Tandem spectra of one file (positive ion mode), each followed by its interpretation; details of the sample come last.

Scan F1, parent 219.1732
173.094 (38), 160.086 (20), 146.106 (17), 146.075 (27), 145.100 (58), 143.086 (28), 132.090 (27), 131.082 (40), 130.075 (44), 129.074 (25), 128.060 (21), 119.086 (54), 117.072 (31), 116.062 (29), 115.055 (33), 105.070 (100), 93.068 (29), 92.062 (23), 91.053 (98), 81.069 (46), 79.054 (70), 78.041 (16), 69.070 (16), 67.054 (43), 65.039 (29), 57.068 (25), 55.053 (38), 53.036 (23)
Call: Composition C15H23O+; not identified further. Retention time: 130 s.
Fragment ions: 145.100: C11H13+ loss of C4H10O; 119.086: C9H11+ loss of C6H12O; 115.055: C9H7+ loss of C6H16O; 105.070: C8H9+ loss of C7H14O; 91.053: C7H7+ loss of C8H16O; 81.069: C6H9+ loss of C9H14O; 79.054: C6H7+ loss of C9H16O; 69.070: C5H9+ loss of C10H14O; 67.054: C5H7+ loss of C10H16O; 65.039: C5H5+ loss of C10H18O; 55.053: C4H7+ loss of C11H16O

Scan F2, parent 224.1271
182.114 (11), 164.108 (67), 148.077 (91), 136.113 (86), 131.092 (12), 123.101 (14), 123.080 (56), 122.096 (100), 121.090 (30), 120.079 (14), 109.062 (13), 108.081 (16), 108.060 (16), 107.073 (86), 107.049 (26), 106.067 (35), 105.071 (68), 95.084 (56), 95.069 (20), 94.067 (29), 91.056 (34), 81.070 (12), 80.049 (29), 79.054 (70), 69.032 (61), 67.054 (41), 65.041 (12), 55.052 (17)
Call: Composition C12H18NO3+; not identified further. Retention time: 131 s.
Fragment ions: 164.108: C10H14NO+ loss of C2H4O2; 148.077: C9H10NO+ loss of C3H8O2; 136.113: C9H14N+ loss of C3H4O3; 123.080: C8H11O+ loss of C4H7NO2; 122.096: C8H12N+ loss of C4H6O3; 108.081: C7H10N+ loss of C5H8O3; 107.049: C7H7O+ loss of C5H11NO2; 105.071: C8H9+ loss of C4H9NO3; 95.084: C7H11+ loss of C5H7NO3; 81.070: C6H9+ loss of C6H9NO3; 80.049: C5H6N+ loss of C7H12O3; 79.054: C6H7+ loss of C6H11NO3; 69.032: C4H5O+ loss of C8H13NO2; 67.054: C5H7+ loss of C7H11NO3

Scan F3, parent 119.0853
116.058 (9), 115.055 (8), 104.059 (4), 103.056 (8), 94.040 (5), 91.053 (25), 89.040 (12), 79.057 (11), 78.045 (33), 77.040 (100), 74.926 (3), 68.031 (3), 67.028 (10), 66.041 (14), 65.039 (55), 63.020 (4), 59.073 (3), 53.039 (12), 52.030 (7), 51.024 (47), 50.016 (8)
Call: Composition C9H11+; not identified further. Retention time: 169 s.
Fragment ions: 91.053: C7H7+ loss of C2H4; 89.040: C7H5+ loss of C2H6; 77.040: C6H5+ loss of C3H6; 65.039: C5H5+ loss of C4H6; 53.039: C4H5+ loss of C5H6; 51.024: C4H3+ loss of C5H8

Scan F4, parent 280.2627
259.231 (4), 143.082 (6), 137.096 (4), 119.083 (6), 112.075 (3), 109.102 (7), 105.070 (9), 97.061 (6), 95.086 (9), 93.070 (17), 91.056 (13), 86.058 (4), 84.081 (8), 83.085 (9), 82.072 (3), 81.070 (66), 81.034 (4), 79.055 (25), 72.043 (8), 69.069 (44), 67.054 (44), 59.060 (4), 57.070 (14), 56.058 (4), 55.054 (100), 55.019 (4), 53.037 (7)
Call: Composition C18H34NO+; not identified further. Retention time: 193 s.
Fragment ions: 109.102: C8H13+ loss of C10H21NO; 105.070: C8H9+ loss of C10H25NO; 95.086: C7H11+ loss of C11H23NO; 93.070: C7H9+ loss of C11H25NO; 91.056: C7H7+ loss of C11H27NO; 84.081: C5H10N+ loss of C13H24O; 83.085: C6H11+ loss of C12H23NO; 81.070: C6H9+ loss of C12H25NO; 79.055: C6H7+; 72.043: C3H6NO+; 69.069: C5H9+; 67.054: C5H7+; 57.070: C4H9+; 55.054: C4H7+

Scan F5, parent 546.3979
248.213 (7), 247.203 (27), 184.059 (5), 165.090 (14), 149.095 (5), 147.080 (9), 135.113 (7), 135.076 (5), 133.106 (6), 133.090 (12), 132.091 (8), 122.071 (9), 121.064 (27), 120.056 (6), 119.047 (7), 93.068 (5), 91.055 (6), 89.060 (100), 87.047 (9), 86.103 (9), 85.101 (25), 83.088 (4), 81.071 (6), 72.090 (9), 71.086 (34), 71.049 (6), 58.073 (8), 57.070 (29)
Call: Likely formula C29H52O8 ([M+NH4]+, ion C29H56NO8+). Class: Phenol ethers. Retention time: 211 s.
Candidates for C29H52O8 [M+NH4]+, with the chance of each: 55% CCCCCCCCCc1ccc(OCCOCCOCCOCCOCCOCCOCCO)cc1; 9% CCCCCCC(C)(C)c1ccc(OCCOCCOCCOCCOCCOCCOCCO)cc1; 4% CCC(C)CCC(CC)c1ccc(OCCOCCOCCOCCOCCOCCOCCO)cc1; 32% not listed
Fragment ions: 247.203: C17H27O+; 184.059: C8H10NO4+; 165.090: C10H13O2+; 149.095: C10H13O+; 147.080: C10H11O+; 121.064: C8H9O+; 91.055: C7H7+; 85.101: C6H13+; 81.071: C6H9+; 71.086: C5H11+; 71.049: C4H7O+; 57.070: C4H9+

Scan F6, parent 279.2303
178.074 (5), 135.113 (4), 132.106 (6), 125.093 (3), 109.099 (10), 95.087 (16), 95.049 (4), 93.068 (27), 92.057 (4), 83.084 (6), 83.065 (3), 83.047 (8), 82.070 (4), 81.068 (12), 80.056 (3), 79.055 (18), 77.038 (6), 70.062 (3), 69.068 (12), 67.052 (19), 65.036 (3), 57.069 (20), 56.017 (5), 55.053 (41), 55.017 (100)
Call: Composition C18H31O2+; not identified further. Retention time: 211 s.
Fragment ions: 95.087: C7H11+ loss of C11H20O2; 95.049: C6H7O+ loss of C12H24O; 83.084: C6H11+ loss of C12H20O2; 79.055: C6H7+; 77.038: C6H5+; 57.069: C4H9+; 55.053: C4H7+; 55.017: C3H3O+

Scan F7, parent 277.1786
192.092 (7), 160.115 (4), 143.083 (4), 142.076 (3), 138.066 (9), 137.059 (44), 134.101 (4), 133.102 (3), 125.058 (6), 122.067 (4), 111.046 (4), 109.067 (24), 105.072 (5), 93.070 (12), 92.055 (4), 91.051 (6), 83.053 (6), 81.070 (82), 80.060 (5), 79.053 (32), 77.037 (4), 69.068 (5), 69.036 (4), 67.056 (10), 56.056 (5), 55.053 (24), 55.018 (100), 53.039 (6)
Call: Composition C17H25O3+; not identified further. Retention time: 234 s.
Fragment ions: 137.059: C8H9O2+ loss of C9H16O; 93.070: C7H9+ loss of C10H16O3; 81.070: C6H9+ loss of C11H16O3; 79.053: C6H7+ loss of C11H18O3; 55.053: C4H7+; 55.018: C3H3O+; 53.039: C4H5+

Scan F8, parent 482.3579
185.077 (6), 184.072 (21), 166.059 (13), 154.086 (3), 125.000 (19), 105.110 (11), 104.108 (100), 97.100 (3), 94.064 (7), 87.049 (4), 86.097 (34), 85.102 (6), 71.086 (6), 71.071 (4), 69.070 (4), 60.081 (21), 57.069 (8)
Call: Level 3: C24H52NO6P | [M+H]+ | LPC O-16:0 or isomer. Branching and the place of the chain on the backbone are not determined. Class: ether lysophosphatidylcholine. Retention time: 237 s.
Fragment ions: 184.072: C5H15NO4P+; 125.000: C2H6O4P+; 104.108: C5H14NO+; 86.097: C5H12N+; 85.102: C6H13+; 71.086: C5H11+; 60.081: C3H10N+; 57.069: C4H9+

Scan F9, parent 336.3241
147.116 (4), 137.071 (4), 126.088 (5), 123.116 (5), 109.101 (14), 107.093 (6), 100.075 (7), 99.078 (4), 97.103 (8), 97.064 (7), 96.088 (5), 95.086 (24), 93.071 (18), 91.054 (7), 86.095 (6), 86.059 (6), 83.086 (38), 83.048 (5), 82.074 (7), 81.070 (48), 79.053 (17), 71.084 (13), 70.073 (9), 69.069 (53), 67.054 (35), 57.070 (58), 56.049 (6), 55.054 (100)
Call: Composition C22H42NO+; not identified further. Retention time: 241 s.
Fragment ions: 123.116: C9H15+; 109.101: C8H13+; 100.075: C5H10NO+; 97.064: C6H9O+; 95.086: C7H11+; 93.071: C7H9+; 91.054: C7H7+; 86.095: C5H12N+; 86.059: C4H8NO+; 83.086: C6H11+; 83.048: C5H7O+; 81.070: C6H9+; 79.053: C6H7+; 69.069: C5H9+; 67.054: C5H7+; 57.070: C4H9+; 56.049: C3H6N+; 55.054: C4H7+

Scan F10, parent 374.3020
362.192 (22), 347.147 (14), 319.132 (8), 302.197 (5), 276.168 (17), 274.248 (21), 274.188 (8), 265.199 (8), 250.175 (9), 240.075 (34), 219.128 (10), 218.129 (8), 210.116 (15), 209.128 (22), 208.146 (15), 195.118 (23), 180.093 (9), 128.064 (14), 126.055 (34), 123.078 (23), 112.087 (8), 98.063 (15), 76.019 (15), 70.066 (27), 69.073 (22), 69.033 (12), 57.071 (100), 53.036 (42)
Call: Composition C22H41NNaO2+; not identified further. Another ion of the same compound would help confirm this. Retention time: 247 s.
Fragment ions: 274.248: C17H33NNa+ loss of C5H8O2; 250.175: C13H25NNaO2+ loss of C9H16; 126.055: C6H8NO2+; 123.078: C6H12NaO+; 70.066: C4H8N+; 69.033: C4H5O+; 57.071: C4H9+

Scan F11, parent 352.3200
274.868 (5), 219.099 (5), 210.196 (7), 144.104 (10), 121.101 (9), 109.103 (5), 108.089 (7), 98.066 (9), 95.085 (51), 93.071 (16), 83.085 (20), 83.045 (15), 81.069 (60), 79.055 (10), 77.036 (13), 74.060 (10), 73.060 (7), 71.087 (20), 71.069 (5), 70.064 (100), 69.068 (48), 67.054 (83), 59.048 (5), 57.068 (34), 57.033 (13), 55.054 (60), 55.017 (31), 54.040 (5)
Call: Composition C22H42NO2+; not identified further. Retention time: 249 s.
Fragment ions: 121.101: C9H13+; 95.085: C7H11+; 93.071: C7H9+; 83.085: C6H11+; 81.069: C6H9+; 79.055: C6H7+; 74.060: C3H8NO+; 71.087: C5H11+; 70.064: C4H8N+; 69.068: C5H9+; 67.054: C5H7+; 59.048: C3H7O+; 57.033: C3H5O+; 55.054: C4H7+; 55.017: C3H3O+

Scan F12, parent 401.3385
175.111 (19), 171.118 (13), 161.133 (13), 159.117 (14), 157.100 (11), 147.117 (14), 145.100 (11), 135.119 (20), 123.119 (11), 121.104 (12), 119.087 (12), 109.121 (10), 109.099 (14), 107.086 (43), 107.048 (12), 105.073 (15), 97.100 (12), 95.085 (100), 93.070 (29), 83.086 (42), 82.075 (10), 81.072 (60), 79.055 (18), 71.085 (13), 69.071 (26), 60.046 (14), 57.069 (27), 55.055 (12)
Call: Likely formula C27H44O2 ([M+H]+, ion C27H45O2+). Class: Steroids and steroid derivatives. Retention time: 270 s.
Candidates for C27H44O2 [M+H]+, with the chance of each: 27% 7-Oxocholesterol, CC(C)CCCC(C)C1CCC2C3C(=O)C=C4CC(O)CCC4(C)C3CCC12C; 12% CC(C)CCCC(C)C1CCC2C3CCC4C(O)C(=O)C=CC4(C)C3CCC12C; 8% alfacalcidol, C=C1C(=CC=C2CCCC3(C)C2CCC3C(C)CCCC(C)C)CC(O)CC1O; 6% CC(C)CCCC(C)C1CCC2C3CCC4CC(=O)C(=O)CC4(C)C3CCC12C; 3% CC(C)CCCC(C)C1CCC2C3CC(=O)C4=CC(O)CCC4(C)C3CCC12C (in silico); 44% not listed
Fragment ions: 175.111: C12H15O+; 171.118: C13H15+; 161.133: C12H17+; 159.117: C12H15+; 157.100: C12H13+; 147.117: C11H15+; 145.100: C11H13+; 119.087: C9H11+; 107.086: C8H11+; 107.048: C7H7O+; 97.100: C7H13+; 95.085: C7H11+; 93.070: C7H9+; 83.086: C6H11+; 79.055: C6H7+; 71.085: C5H11+; 57.069: C4H9+; 55.055: C4H7+

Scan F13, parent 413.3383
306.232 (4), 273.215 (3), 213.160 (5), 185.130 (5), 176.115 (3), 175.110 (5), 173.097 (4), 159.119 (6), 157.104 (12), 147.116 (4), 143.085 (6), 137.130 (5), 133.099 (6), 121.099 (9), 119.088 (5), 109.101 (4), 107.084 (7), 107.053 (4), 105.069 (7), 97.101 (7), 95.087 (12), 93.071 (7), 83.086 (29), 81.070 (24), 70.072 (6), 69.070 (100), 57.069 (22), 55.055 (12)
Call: Likely formula C28H44O2 ([M+H]+, ion C28H45O2+). Retention time: 270 s.
Fragment ions: 175.110: C12H15O+; 143.085: C11H11+; 109.101: C8H13+; 107.084: C8H11+; 105.069: C8H9+; 97.101: C7H13+; 95.087: C7H11+; 93.071: C7H9+; 83.086: C6H11+; 81.070: C6H9+; 69.070: C5H9+; 57.069: C4H9+; 55.055: C4H7+

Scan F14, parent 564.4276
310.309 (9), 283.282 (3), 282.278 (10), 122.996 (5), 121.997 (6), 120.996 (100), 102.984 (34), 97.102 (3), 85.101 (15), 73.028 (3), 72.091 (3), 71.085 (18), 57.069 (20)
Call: Likely formula C30H58O6S ([M+NH4]+, ion C30H62NO6S+). Retention time: 291 s.
Candidates for C30H58O6S [M+NH4]+, with the chance of each: 17% Propanoic acid, 3,3'-sulfonylbis-, didodecyl ester, CCCCCCCCCCCCOC(=O)CCS(=O)(=O)CCC(=O)OCCCCCCCCCCCC; 3% CCCCCCCCCCC(C)OC(=O)CCS(=O)(=O)CCC(=O)OC(C)CCCCCCCCCC (in silico); 80% not listed
Fragment ions: 310.309: C20H40NO+; 282.278: C18H36NO+; 120.996: C3H5O3S+; 102.984: C3H3O2S+; 85.101: C6H13+; 71.085: C5H11+; 57.069: C4H9+

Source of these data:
Species named by the depositors: Marine sponges, algae and tunicates
Study design: The study prioritised one sponge extract containing a new alkaloid family.
Extract: n-BuOH partition of EtOH extract
Material: marine sponge n-BuOH extract
Method: UPLC-QTOF MS/MS, Agilent 6545
Title: Marine Specimens Lab
